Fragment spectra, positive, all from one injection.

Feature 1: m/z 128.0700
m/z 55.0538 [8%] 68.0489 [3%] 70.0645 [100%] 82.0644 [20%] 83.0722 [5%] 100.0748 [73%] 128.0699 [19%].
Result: The ion is C6H10NO2+. (p = 0.99). tR 11.5 min.

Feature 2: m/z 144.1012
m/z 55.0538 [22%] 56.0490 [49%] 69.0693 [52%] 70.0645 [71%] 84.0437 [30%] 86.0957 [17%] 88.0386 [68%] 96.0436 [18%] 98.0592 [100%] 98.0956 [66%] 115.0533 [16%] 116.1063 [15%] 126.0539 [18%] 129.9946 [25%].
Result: The ion is C7H14NO2+. (p = 0.99). tR 11.6 min.

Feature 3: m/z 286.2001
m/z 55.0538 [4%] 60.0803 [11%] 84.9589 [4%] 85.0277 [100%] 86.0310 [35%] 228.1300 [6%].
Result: CAR 8:1, C15H27NO4, [M+H]+; acylcarnitine by its class-specific fragments. tR 11.5 min.

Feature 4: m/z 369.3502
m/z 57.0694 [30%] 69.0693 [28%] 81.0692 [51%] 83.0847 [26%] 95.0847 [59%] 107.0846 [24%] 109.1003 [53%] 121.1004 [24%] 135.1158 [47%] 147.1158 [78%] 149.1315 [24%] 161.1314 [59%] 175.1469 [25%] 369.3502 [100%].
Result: The ion is C27H45+. (p = 1.00). tR 11.7 min.

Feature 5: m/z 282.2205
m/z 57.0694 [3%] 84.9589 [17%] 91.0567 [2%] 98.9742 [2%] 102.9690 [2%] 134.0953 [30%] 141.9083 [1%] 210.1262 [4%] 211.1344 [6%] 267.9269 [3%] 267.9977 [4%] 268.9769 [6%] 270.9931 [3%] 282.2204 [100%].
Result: The ion is C20H28N+. (p = 0.98). tR 11.6 min.
Ranked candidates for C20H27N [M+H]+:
  0.15 N-phenyl-4-(2,4,4-trimethylpentan-2-yl)aniline, CC(C)(C)CC(C)(C)c1ccc(Nc2ccccc2)cc1
  0.04 DBDPA, CC(C)(C)c1ccc(Nc2ccc(C(C)(C)C)cc2)cc1
  0.81 other

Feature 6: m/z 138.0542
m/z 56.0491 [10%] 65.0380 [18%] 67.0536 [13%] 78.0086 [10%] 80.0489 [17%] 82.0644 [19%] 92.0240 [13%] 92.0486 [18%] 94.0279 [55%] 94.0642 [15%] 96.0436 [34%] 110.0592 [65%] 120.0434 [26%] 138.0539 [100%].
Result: The ion is C7H8NO2+. (p = 0.99). tR 11.5 min.

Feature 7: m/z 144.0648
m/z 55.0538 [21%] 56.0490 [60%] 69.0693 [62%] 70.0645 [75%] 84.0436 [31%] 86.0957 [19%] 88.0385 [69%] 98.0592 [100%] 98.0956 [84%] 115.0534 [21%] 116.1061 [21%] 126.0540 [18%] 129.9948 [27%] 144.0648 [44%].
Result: The ion is C6H10NO3+. (p = 0.98). tR 11.8 min.

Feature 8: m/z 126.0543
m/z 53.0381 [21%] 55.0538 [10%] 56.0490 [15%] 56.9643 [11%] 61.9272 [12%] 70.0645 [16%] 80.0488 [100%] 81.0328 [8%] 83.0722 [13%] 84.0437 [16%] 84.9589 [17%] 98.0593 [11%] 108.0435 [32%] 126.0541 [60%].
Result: The ion is C6H8NO2+. (p = 1.00). tR 11.6 min.

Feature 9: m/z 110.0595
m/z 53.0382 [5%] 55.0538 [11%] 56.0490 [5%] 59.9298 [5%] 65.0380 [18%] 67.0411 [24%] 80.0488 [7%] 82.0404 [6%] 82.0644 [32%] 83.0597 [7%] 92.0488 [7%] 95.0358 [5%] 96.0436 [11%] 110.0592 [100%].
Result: Likely formula C6H7NO ([M+H]+, ion C6H8NO+). (p = 0.74). tR 11.8 min.

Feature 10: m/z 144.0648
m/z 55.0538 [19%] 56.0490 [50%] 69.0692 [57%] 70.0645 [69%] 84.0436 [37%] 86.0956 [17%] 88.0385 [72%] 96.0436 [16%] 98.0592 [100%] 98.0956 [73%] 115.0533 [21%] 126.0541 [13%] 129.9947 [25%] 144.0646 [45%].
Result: The ion is C6H10NO3+. (p = 0.98). tR 11.6 min.

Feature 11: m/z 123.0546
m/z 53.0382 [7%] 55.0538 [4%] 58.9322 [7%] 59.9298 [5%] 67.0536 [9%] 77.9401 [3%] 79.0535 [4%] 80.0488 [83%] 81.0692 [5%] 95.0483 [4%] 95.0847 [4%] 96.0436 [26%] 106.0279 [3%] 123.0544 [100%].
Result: [M+H]+ of C6H6N2O. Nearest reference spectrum Nicotinamide, NC(=O)c1cccnc1; the fit is partial, so an isomer is as likely. The spectrum does not separate it from Isonicotinamide (NC(=O)c1ccncc1). tR 11.7 min.

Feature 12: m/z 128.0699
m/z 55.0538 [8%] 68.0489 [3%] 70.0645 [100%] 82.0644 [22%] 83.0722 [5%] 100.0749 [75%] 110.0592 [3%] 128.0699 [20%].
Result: The ion is C6H10NO2+. (p = 0.99). tR 11.7 min.

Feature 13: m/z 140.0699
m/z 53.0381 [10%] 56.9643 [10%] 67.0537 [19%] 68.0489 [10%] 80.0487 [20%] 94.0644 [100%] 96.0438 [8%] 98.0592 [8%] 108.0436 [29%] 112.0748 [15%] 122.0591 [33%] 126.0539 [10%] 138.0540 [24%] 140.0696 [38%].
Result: The ion is C7H10NO2+. (p = 1.00). tR 11.5 min.
Ranked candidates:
  0.07 deferiprone, Cc1c(O)c(=O)ccn1C as [M+H]+
  0.06 5-(hydroxymethyl)-1-methylpyrrole-2-carbaldehyde, Cn1c(C=O)ccc1CO as [M+H]+
  0.03 1,4-dimethylpyridin-1-ium-2,3-diol, Cc1cc[n+](C)c(O)c1O as [M+H]+
  0.84 other

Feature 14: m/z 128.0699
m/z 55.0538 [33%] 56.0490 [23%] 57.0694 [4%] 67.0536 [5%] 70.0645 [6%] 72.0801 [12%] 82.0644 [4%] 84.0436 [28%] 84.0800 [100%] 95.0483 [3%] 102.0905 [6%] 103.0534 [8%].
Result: The ion is C6H10NO2+. (p = 0.99). tR 11.7 min.

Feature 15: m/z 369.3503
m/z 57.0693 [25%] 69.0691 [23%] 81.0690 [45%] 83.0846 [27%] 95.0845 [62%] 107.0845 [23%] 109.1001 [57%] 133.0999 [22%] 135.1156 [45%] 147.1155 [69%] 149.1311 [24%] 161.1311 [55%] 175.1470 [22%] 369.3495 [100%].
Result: The ion is C27H45+. (p = 1.00). tR 11.6 min.

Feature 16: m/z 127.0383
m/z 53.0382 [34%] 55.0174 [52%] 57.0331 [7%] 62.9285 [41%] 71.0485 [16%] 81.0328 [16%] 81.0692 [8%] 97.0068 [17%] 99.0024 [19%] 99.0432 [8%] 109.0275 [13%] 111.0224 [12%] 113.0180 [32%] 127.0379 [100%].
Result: The ion is C6H7O3+. (p = 0.99). tR 11.7 min.

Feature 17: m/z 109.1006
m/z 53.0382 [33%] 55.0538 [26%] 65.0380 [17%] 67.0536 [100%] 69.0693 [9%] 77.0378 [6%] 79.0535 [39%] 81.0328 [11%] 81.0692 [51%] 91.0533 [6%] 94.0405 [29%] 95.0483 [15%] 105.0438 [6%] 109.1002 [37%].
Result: The ion is C8H13+. May be an in-source fragment. (p = 0.99). tR 11.5 min.

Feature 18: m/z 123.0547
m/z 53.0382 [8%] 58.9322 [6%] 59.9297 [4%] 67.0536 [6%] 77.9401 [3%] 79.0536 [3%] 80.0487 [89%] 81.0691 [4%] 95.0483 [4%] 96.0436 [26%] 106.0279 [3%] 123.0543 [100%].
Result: [M+H]+ of C6H6N2O. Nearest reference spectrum Nicotinamide, NC(=O)c1cccnc1; the fit is partial, so an isomer is as likely. The spectrum does not separate it from Isonicotinamide (NC(=O)c1ccncc1). tR 11.5 min.

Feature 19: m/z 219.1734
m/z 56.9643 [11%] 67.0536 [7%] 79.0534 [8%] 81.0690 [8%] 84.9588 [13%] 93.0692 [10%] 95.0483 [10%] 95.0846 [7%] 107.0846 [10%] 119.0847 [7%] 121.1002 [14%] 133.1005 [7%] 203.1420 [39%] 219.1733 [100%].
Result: The ion is C15H23O+. (p = 1.00). tR 11.5 min.
Ranked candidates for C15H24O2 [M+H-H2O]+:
  0.28 3,5-Di-tert-butyl-4-hydroxybenzyl alcohol, CC(C)(C)c1cc(CO)cc(C(C)(C)C)c1O
  0.72 other

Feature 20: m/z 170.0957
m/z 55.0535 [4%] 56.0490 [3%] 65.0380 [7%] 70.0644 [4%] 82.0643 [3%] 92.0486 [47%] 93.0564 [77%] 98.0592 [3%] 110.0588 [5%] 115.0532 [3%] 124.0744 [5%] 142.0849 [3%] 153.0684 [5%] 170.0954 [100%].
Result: The ion is C12H12N+. (p = 1.00). tR 11.8 min.

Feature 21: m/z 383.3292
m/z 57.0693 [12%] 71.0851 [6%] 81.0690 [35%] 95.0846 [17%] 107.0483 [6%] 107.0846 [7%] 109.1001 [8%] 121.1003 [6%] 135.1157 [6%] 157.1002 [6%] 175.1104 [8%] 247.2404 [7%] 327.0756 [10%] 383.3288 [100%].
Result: C27H42O, [M+H]+: CC(C)CCCC(C)C1CCC2C3=CC=C4CC(=O)CCC4(C)C3CCC21C or an isomer (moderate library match). tR 11.8 min.

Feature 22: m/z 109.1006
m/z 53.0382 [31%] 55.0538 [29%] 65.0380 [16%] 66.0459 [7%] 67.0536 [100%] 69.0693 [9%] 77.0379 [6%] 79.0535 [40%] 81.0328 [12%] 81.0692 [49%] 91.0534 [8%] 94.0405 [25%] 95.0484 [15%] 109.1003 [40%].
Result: The ion is C8H13+. May be an in-source fragment. (p = 0.99). tR 11.6 min.

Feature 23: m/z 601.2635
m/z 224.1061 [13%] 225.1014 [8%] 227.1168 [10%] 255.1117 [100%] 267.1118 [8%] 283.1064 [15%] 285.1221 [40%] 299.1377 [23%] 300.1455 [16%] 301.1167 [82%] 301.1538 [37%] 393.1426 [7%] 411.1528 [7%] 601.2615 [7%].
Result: Likely formula C33H36N4O7 ([M+H]+, ion C33H37N4O7+). (p = 0.98). tR 11.7 min.

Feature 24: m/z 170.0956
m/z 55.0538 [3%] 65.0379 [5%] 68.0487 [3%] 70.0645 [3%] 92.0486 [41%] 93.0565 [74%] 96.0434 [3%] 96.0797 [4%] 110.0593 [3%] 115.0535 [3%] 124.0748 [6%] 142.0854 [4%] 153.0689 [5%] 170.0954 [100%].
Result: The ion is C12H12N+. (p = 1.00). tR 11.7 min.

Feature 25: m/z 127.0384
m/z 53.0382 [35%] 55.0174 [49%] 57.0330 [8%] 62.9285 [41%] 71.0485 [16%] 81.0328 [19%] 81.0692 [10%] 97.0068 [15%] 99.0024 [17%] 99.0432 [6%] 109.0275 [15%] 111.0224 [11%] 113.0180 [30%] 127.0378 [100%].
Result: The ion is C6H7O3+. (p = 0.99). tR 11.8 min.

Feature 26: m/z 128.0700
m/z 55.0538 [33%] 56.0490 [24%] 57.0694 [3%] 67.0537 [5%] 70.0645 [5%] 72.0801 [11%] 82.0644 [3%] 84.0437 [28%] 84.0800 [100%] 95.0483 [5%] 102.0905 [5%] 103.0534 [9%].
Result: The ion is C6H10NO2+. (p = 0.99). tR 11.5 min.

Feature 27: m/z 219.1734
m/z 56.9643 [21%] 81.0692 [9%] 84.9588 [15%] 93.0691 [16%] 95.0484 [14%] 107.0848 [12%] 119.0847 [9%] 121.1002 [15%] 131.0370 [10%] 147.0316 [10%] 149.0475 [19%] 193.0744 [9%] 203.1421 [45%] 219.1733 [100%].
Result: The ion is C15H23O+. (p = 0.99). tR 11.8 min.
Ranked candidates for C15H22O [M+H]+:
  0.23 Muurolladie-3-One, CC1=CC2C(CC1=O)C(C)=CCC2C(C)C
  0.04 C=C1C=CC(C(C)C)CC(=O)C(C)=CCC1
  0.73 other

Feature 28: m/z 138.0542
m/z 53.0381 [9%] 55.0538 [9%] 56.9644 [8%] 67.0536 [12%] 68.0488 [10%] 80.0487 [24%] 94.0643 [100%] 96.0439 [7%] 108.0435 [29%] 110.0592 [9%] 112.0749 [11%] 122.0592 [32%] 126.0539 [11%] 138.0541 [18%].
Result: The ion is C7H8NO2+. (p = 1.00). tR 11.7 min.

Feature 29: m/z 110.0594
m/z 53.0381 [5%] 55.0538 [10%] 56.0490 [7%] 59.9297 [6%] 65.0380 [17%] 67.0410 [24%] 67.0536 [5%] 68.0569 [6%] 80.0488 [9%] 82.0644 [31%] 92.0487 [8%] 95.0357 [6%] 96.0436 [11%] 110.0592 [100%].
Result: Likely formula C6H7NO ([M+H]+, ion C6H8NO+). (p = 0.75). tR 11.6 min.

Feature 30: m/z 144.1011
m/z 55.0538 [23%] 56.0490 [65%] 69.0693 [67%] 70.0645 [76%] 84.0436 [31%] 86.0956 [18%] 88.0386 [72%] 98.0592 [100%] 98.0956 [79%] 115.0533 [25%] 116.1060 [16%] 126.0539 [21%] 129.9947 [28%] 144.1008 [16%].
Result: The ion is C7H14NO2+. (p = 0.99). tR 11.8 min.

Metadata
Species: Homo sapiens
Acquired on: Orbitrap Fusion Lumos
Study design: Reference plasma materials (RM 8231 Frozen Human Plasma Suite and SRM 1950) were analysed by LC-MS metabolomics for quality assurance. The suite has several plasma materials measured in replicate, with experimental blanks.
Sample: group: suite 3 material A; material: plasma (NIST RM 8231 suite); method: C18 HSS T3, positive mode; extract: cold ethanol protein precipitation
Project: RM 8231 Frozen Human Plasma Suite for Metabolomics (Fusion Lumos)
